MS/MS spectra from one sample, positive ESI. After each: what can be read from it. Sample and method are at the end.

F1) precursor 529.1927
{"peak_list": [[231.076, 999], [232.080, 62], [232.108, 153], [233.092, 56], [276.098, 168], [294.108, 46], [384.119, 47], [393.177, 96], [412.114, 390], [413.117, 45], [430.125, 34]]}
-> The ion is C25H29N4O9+. Another ion of the same compound would help confirm this. (p = 0.96). Eluted at 3.5 min.

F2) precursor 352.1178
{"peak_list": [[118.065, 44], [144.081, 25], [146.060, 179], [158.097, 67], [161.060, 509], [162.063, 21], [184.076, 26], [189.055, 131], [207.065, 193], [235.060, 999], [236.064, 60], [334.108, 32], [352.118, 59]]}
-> Peaks explained: 235.060 C12H11O5+, 161.060 C10H9O2+. C20H18NO5+; most likely C20H17NO5 as [M+H]+. No structure assigned. (p = 0.98). Eluted at 3.5 min.

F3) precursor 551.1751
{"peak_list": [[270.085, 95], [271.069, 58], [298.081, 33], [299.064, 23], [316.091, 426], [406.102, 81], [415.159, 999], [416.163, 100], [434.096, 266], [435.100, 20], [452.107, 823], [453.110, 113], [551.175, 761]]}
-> The ion is C25H28N4NaO9+. Another ion of the same compound would help confirm this. (p = 0.95). Eluted at 3.5 min.

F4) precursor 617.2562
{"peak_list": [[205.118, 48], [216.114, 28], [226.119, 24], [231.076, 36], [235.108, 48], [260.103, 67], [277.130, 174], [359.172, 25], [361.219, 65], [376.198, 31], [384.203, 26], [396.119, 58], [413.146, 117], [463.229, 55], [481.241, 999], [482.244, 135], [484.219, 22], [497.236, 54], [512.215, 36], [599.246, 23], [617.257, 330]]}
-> Not annotated. Eluted at 3.6 min.

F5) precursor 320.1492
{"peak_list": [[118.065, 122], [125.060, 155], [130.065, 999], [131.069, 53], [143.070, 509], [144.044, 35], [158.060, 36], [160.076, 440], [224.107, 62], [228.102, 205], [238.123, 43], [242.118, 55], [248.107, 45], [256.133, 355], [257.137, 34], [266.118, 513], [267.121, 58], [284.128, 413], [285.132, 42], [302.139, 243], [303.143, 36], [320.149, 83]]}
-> Assigned ions: 266.118 C17H16NO2+, 160.076 C10H10NO+, 143.070 C7H11O3+, 130.065 C9H8N+. C17H22NO5+; most likely C17H21NO5 as [M+H]+. No structure assigned. (p = 0.97). Eluted at 3.8 min.

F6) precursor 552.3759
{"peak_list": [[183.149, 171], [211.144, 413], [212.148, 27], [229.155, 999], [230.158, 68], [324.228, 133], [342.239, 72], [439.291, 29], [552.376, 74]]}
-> C28H50N5O6+; most likely C28H49N5O6 as [M+H]+. No structure assigned. Likely class: Carboxylic acids and derivatives. (p = 0.98). Eluted at 3.8 min.
Structure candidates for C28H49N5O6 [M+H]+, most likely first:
0.33 CC(C)CC(N)C(=O)N1CCCC1C(=O)NC(CC(C)C)C(=O)N1CCCC1C(=O)NC(CC(C)C)C(=O)O
0.10 CCC(C)C(N)C(=O)N1CCCC1C(=O)NC(C(=O)N1CCCC1C(=O)NC(C(=O)O)C(C)CC)C(C)CC (in silico)
0.57 other

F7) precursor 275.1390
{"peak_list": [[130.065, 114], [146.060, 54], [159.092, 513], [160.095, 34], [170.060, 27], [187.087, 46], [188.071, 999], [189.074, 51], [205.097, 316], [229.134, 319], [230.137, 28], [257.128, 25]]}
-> C15H19N2O3+; most likely C15H18N2O3 as [M+H]+. No structure assigned. Likely class: Carboxylic acids and derivatives. (p = 0.99). Eluted at 3.9 min.
Structure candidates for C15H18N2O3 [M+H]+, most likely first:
0.07 3-(1H-indol-3-yl)-2-(2-methylpropanamido)propanoic acid, CC(C)C(=O)NC(Cc1c[nH]c2ccccc12)C(=O)O
0.05 C4:0 N-Acyl Tryptophan, CCCC(=O)NC(Cc1c[nH]c2ccccc12)C(=O)O (in silico)
0.88 other

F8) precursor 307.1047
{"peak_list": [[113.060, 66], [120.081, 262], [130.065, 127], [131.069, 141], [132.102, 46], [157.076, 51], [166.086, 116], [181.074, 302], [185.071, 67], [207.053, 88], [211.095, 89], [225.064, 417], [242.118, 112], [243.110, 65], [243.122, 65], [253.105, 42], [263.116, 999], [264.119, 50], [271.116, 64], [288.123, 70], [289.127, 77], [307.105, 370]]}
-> C16H16N2NaO3+; most likely C16H16N2O3 as [M+Na]+. No structure assigned. (p = 0.91). Eluted at 3.9 min.
Structure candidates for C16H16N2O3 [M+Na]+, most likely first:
0.36 CC(C)=CC(=O)NC(=Cc1c[nH]c2ccccc12)C(=O)O
0.64 other

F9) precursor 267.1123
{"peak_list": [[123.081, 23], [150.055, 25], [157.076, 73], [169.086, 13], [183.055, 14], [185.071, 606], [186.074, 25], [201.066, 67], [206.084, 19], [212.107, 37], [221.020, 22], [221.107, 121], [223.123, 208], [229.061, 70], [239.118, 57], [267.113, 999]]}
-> Peaks explained: 239.118 C15H15N2O+, 223.123 C15H15N2+, 221.107 C15H13N2+, 201.066 C11H9N2O2+, 185.071 C11H9N2O+, 157.076 C10H9N2+. The ion is C16H15N2O2+. (p = 1.00). Eluted at 3.9 min.

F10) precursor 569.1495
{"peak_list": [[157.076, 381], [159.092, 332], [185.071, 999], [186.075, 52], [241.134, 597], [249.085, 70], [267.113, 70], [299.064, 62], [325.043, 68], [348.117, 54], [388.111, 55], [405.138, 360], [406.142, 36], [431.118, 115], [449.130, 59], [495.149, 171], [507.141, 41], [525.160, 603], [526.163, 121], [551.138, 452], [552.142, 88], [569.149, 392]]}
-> Fragments: 551.138 C31H16FN8O2+, 525.160 C30H18FN8O+, 495.149 C29H16FN8+. Level 4: C31H17FN8O3 | [M+H]+. Eluted at 4.0 min.

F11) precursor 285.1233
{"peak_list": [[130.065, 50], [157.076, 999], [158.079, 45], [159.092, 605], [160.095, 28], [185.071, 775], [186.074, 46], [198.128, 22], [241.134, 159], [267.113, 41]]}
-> Main product ions: 267.113 C16H15N2O2+, 241.134 C15H17N2O+, 185.071 C11H9N2O+, 159.092 C10H11N2+, 157.076 C10H9N2+, 130.065 C9H8N+. C16H17N2O3+; most likely C16H16N2O3 as [M+H]+. No structure assigned. (p = 0.87). Eluted at 4.1 min.
Structure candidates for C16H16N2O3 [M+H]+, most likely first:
0.30 CC(C)=CC(=O)NC(=Cc1c[nH]c2ccccc12)C(=O)O
0.70 other

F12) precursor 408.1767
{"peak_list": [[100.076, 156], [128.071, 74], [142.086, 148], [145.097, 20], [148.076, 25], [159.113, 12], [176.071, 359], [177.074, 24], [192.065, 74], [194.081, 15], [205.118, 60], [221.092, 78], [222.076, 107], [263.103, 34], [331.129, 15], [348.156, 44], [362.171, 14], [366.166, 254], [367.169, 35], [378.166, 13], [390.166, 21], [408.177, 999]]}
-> C19H26N3O7+; most likely C19H25N3O7 as [M+H]+. No structure assigned. Likely class: Carboxylic acids and derivatives. (p = 0.97). Eluted at 4.3 min.
Structure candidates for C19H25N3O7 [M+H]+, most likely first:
0.21 CC(=O)N(O)CCCCC(NC(=O)C1N=C(c2ccccc2O)OC1C)C(=O)O (in silico)
0.79 other

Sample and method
Organism or sample type: Streptomyces sp.
Acquired on: Q Exactive
Time: 14 days
Extract: methanol
Material: culture extract
Method: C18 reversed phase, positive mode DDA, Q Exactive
Medium: ISP-2 agar
Dataset: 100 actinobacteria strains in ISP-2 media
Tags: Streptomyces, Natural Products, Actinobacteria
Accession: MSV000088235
